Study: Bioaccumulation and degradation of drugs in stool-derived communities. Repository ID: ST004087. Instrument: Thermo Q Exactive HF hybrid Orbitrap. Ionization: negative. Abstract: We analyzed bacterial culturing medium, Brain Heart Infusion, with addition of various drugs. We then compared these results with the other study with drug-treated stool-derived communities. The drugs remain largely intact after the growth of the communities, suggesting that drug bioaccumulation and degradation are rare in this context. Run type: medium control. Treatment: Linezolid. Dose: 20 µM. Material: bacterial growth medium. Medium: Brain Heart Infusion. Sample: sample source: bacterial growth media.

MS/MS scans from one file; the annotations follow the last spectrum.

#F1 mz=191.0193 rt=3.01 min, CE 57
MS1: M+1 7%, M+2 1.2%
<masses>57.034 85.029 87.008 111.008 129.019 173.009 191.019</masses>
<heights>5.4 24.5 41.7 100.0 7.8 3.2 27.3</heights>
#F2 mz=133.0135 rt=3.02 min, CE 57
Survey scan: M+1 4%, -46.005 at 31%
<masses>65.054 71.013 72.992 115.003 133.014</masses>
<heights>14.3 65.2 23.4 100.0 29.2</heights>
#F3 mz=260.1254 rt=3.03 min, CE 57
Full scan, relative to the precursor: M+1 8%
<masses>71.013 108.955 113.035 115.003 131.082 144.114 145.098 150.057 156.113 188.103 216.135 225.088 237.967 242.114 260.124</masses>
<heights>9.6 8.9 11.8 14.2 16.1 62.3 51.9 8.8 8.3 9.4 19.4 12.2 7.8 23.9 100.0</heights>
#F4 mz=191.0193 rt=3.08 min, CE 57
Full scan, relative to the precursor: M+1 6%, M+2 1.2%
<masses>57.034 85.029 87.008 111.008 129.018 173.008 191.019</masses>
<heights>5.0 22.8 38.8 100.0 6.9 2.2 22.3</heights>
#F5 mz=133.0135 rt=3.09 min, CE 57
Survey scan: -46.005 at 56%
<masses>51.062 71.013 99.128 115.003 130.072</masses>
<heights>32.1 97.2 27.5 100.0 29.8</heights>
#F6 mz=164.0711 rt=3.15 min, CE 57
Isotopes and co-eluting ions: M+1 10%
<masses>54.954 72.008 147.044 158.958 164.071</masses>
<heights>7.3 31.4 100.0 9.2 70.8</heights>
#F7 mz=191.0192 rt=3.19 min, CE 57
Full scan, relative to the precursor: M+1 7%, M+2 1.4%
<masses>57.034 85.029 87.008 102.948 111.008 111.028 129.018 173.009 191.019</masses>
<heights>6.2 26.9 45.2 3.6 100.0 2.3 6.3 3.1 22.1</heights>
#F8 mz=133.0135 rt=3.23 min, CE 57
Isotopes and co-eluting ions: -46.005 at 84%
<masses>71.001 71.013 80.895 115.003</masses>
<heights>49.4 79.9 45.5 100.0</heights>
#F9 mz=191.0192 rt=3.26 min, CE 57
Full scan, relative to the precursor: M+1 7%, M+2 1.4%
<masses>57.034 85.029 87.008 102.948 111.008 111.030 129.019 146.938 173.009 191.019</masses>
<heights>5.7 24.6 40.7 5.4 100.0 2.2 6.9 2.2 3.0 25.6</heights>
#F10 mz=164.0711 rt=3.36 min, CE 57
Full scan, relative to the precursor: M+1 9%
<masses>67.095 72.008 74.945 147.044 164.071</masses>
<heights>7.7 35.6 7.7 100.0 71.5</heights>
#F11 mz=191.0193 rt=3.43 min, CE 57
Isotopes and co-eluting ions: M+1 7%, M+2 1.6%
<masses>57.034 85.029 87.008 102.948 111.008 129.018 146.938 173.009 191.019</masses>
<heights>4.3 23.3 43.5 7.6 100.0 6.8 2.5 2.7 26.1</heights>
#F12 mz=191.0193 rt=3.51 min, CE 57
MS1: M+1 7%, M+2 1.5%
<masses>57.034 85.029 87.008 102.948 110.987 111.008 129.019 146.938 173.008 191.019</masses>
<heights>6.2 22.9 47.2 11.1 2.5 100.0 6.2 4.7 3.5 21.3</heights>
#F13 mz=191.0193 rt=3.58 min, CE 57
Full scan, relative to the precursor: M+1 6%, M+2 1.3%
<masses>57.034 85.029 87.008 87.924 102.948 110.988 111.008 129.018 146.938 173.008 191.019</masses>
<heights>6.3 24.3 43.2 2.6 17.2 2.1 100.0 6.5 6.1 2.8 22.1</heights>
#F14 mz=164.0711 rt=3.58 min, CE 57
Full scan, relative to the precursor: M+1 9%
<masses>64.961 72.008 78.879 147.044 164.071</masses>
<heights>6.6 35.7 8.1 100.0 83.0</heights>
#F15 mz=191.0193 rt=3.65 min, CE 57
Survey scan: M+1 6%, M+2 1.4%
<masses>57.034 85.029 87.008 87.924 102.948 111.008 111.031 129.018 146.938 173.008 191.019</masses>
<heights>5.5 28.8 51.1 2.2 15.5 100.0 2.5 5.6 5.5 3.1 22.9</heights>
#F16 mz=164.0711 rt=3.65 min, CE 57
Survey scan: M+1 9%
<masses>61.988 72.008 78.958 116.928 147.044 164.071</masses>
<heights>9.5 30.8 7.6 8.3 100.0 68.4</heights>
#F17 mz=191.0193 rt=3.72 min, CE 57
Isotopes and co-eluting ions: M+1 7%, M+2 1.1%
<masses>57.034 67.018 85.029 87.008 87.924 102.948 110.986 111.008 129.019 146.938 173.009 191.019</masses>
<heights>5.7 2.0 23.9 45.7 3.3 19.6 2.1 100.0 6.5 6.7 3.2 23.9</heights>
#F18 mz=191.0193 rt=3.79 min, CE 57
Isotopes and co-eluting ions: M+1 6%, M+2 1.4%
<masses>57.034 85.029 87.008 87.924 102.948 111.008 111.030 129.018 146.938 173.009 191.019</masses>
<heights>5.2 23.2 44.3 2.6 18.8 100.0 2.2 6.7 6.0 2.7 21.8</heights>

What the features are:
F1 (191.0193): [M-H]- of Citric acid (C6H8O7); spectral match. O=C(O)CC(O)(CC(=O)O)C(=O)O.
Annotated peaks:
  57.034: C3H5O- loss of C3H2O6
  85.029: C4H5O2- loss of C2H2O5
  87.008: C3H3O3- loss of C3H4O4
  111.008: C5H3O3- loss of CH4O4
  129.019: C5H5O4- loss of CH2O3
  173.009: C6H5O6- loss of H2O
  191.019: C6H7O7- precursor
F2 (133.0135): Ion formula C4H5O5-; adduct and structure open.
Annotated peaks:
  71.013: C3H3O2- loss of CH2O3
  72.992: C2HO3- loss of C2H4O2
  115.003: C4H3O4- loss of H2O
  133.014: C4H5O5- precursor
F3 (260.1254): Ion C10H18N3O5-, likely [M-H]- of C10H19N3O5; structure open. Class: Carboxylic acids and derivatives.
Ranked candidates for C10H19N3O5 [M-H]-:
  Alpha-Aspartyl-lysine, NCCCCC(NC(=O)C(N)CC(=O)O)C(=O)O 30%
  H-Lys-Asp-OH, NCCCCC(N)C(=O)NC(CC(=O)O)C(=O)O 6%
  NC(CCCCNC(=O)C(N)CC(=O)O)C(=O)O 5%
  not listed 59%
Annotated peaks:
  71.013: C3H3O2- loss of C7H15N3O3
  113.035: C4H5N2O2- loss of C6H13NO3
  115.003: C4H3O4- loss of C6H15N3O
  131.082: C5H11N2O2- loss of C5H7NO3
  144.114: C6H14N3O- loss of C4H4O4
  145.098: C6H13N2O2- loss of C4H5NO3
  156.113: C7H14N3O- loss of C3H4O4
  188.103: C7H14N3O3- loss of C3H4O2
  216.135: C9H18N3O3- loss of CO2
  225.088: C10H13N2O4- loss of H2O + NH3
  242.114: C10H16N3O4- loss of H2O
  260.124: C10H18N3O5- precursor
F4 (191.0193): Putatively Citric acid (C6H8O7, [M-H]-): C(C(=O)O)C(O)(CC(=O)O)C(=O)O.
Annotated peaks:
  57.034: C3H5O- loss of C3H2O6
  85.029: C4H5O2- loss of C2H2O5
  87.008: C3H3O3- loss of C3H4O4
  111.008: C5H3O3- loss of CH4O4
  129.018: C5H5O4- loss of CH2O3
  173.008: C6H5O6- loss of H2O
  191.019: C6H7O7- precursor
F5 (133.0135): Ion formula C4H5O5-; adduct and structure open.
Annotated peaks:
  71.013: C3H3O2- loss of CH2O3
  115.003: C4H3O4- loss of H2O
F6 (164.0711): Ion C9H10NO2-, likely [M-H]- of C9H11NO2; structure open.
Ranked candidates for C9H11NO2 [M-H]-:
  Phenylalanine, NC(Cc1ccccc1)C(=O)O 36%
  not listed 64%
Annotated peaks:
  72.008: C2H2NO2- loss of C7H8
  147.044: C9H7O2- loss of NH3
  164.071: C9H10NO2- precursor
F7 (191.0192): Level 2: Citric acid | C6H8O7 | [M-H]- | O=C(O)CC(O)(CC(=O)O)C(=O)O. (Organic acids and derivatives > Carboxylic acids and derivatives).
Annotated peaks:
  57.034: C3H5O- loss of C3H2O6
  85.029: C4H5O2- loss of C2H2O5
  87.008: C3H3O3- loss of C3H4O4
  111.008: C5H3O3- loss of CH4O4
  129.018: C5H5O4- loss of CH2O3
  173.009: C6H5O6- loss of H2O
  191.019: C6H7O7- precursor
F8 (133.0135): Ion formula C4H5O5-; adduct and structure open.
Annotated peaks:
  71.013: C3H3O2- loss of CH2O3
  115.003: C4H3O4- loss of H2O
F9 (191.0192): [M-H]- of Citric acid (C6H8O7); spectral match. O=C(O)CC(O)(CC(=O)O)C(=O)O.
Annotated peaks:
  57.034: C3H5O- loss of C3H2O6
  85.029: C4H5O2- loss of C2H2O5
  87.008: C3H3O3- loss of C3H4O4
  111.008: C5H3O3- loss of CH4O4
  129.019: C5H5O4- loss of CH2O3
  173.009: C6H5O6- loss of H2O
  191.019: C6H7O7- precursor
F10 (164.0711): Ion C9H10NO2-, likely [M-H]- of C9H11NO2; structure open.
Ranked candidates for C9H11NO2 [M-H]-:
  Phenylalanine, NC(Cc1ccccc1)C(=O)O 36%
  not listed 64%
Annotated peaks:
  72.008: C2H2NO2- loss of C7H8
  147.044: C9H7O2- loss of NH3
  164.071: C9H10NO2- precursor
F11 (191.0193): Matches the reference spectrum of Citric acid. Formula C6H8O7, ion [M-H]-, structure O=C(O)CC(O)(CC(=O)O)C(=O)O.
Annotated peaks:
  57.034: C3H5O- loss of C3H2O6
  85.029: C4H5O2- loss of C2H2O5
  87.008: C3H3O3- loss of C3H4O4
  111.008: C5H3O3- loss of CH4O4
  129.018: C5H5O4- loss of CH2O3
  173.009: C6H5O6- loss of H2O
  191.019: C6H7O7- precursor
F12 (191.0193): Neutral formula C6H8O7 ([M-H]-); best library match Citric acid, SMILES O=C(O)CC(O)(CC(=O)O)C(=O)O.
Annotated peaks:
  57.034: C3H5O- loss of C3H2O6
  85.029: C4H5O2- loss of C2H2O5
  87.008: C3H3O3- loss of C3H4O4
  111.008: C5H3O3- loss of CH4O4
  129.019: C5H5O4- loss of CH2O3
  173.008: C6H5O6- loss of H2O
  191.019: C6H7O7- precursor
F13 (191.0193): Citric acid, C6H8O7, [M-H]-, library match (level 2). SMILES C(=O)(O)CC(O)(CC(=O)O)C(=O)O. Compound class: Carboxylic acids and derivatives.
Annotated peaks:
  57.034: C3H5O- loss of C3H2O6
  85.029: C4H5O2- loss of C2H2O5
  87.008: C3H3O3- loss of C3H4O4
  111.008: C5H3O3- loss of CH4O4
  129.018: C5H5O4- loss of CH2O3
  173.008: C6H5O6- loss of H2O
  191.019: C6H7O7- precursor
F14 (164.0711): Ion C9H10NO2-, likely [M-H]- of C9H11NO2; structure open.
Annotated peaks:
  72.008: C2H2NO2- loss of C7H8
  147.044: C9H7O2- loss of NH3
  164.071: C9H10NO2- precursor
F15 (191.0193): Citric acid, C6H8O7, [M-H]-, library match (level 2). SMILES O=C(O)CC(O)(CC(=O)O)C(=O)O.
Annotated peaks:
  57.034: C3H5O- loss of C3H2O6
  85.029: C4H5O2- loss of C2H2O5
  87.008: C3H3O3- loss of C3H4O4
  111.008: C5H3O3- loss of CH4O4
  129.018: C5H5O4- loss of CH2O3
  173.008: C6H5O6- loss of H2O
  191.019: C6H7O7- precursor
F16 (164.0711): C9H11NO2, seen as [M-H]-; assigned to Phenylalanine, NC(Cc1ccccc1)C(=O)O.
Ranked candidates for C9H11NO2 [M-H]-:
  Phenylalanine, NC(Cc1ccccc1)C(=O)O 97%
  not listed 3%
Annotated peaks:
  72.008: C2H2NO2- loss of C7H8
  147.044: C9H7O2- loss of NH3
  164.071: C9H10NO2- precursor
F17 (191.0193): [M-H]- of Citric acid (C6H8O7); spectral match. O=C(O)CC(O)(CC(=O)O)C(=O)O. Compound class: Organic acids and derivatives / Carboxylic acids and derivatives.
Annotated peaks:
  57.034: C3H5O- loss of C3H2O6
  85.029: C4H5O2- loss of C2H2O5
  87.008: C3H3O3- loss of C3H4O4
  111.008: C5H3O3- loss of CH4O4
  129.019: C5H5O4- loss of CH2O3
  173.009: C6H5O6- loss of H2O
  191.019: C6H7O7- precursor
F18 (191.0193): Level 2: Citric acid | C6H8O7 | [M-H]- | O=C(O)CC(O)(CC(=O)O)C(=O)O. Belongs to Organic acids and derivatives / Carboxylic acids and derivatives.
Annotated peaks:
  57.034: C3H5O- loss of C3H2O6
  85.029: C4H5O2- loss of C2H2O5
  87.008: C3H3O3- loss of C3H4O4
  111.008: C5H3O3- loss of CH4O4
  129.018: C5H5O4- loss of CH2O3
  173.009: C6H5O6- loss of H2O
  191.019: C6H7O7- precursor
